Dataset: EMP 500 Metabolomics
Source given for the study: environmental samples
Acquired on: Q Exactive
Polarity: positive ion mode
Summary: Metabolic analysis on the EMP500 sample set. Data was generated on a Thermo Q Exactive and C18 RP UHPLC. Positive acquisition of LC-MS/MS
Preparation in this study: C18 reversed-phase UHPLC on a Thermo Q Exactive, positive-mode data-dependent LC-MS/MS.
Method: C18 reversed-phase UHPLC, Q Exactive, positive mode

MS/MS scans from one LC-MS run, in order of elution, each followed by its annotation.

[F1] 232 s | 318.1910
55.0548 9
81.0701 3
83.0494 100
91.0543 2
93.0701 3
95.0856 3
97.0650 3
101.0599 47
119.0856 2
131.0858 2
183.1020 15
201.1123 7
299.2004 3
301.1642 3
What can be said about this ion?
Likely formula C15H24O6 ([M+NH4]+, ion C15H28NO6+).
Annotated peaks: 55.0548 C4H7+; 83.0494 C5H7O+; 101.0599 C5H9O2+; 183.1020 C10H15O3+; 201.1123 C10H17O4+

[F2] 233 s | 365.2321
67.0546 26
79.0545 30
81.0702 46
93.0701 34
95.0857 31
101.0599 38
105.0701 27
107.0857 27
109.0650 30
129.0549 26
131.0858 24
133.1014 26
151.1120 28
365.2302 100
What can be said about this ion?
Level 3: related to the [M+H]+ ion of 5-[5-(acetyloxymethyl)-1,2,4a-trimethyl-7-oxo-3,4,8,8a-tetrahydro-2H-naphthalen-1-yl]-3-methylpentanoic acid, CC(=O)OCC1=CC(=O)CC2C1(C)CCC(C)C2(C)CCC(C)CC(=O)O, with -CH2 (-14.0157 Da). Likely C21H32O5, observed as [M+H]+. Treat the relationship as a lead only.
Annotated peaks: 67.0546 C5H7+; 79.0545 C6H7+; 81.0702 C6H9+; 93.0701 C7H9+; 95.0857 C7H11+; 105.0701 C8H9+; 107.0857 C8H11+; 109.0650 C7H9O+; 131.0858 C10H11+; 133.1014 C10H13+; 365.2302 precursor

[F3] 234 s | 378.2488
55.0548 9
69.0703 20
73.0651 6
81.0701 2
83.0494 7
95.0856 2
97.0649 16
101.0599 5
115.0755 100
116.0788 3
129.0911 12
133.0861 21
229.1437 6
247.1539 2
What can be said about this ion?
Likely formula C18H32O7 ([M+NH4]+, ion C18H36NO7+).
Annotated peaks: 55.0548 C4H7+; 69.0703 C5H9+; 73.0651 C4H9O+; 83.0494 C5H7O+; 97.0649 C6H9O+; 101.0599 C5H9O2+; 115.0755 C6H11O2+; 129.0911 C7H13O2+; 133.0861 C6H13O3+; 229.1437 C12H21O4+

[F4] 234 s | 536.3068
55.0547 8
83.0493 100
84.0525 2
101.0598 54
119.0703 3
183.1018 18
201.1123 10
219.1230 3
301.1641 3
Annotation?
Likely formula C25H42O11 ([M+NH4]+, ion C25H46NO11+).
Annotated peaks: 55.0547 C4H7+; 83.0493 C5H7O+; 101.0598 C5H9O2+; 183.1018 C10H15O3+; 201.1123 C10H17O4+

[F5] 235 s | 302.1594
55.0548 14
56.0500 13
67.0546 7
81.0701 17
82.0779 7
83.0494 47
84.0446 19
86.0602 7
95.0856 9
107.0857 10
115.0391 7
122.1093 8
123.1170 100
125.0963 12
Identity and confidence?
Ion formula C14H24NO6+; adduct and structure open.
Annotated peaks: 55.0548 C4H7+; 56.0500 C3H6N+; 67.0546 C5H7+; 81.0701 C6H9+; 83.0494 C5H7O+; 84.0446 C4H6NO+; 86.0602 C4H8NO+; 95.0856 C7H11+; 107.0857 C8H11+; 115.0391 C5H7O3+; 123.1170 C9H15+; 125.0963 C8H13O+
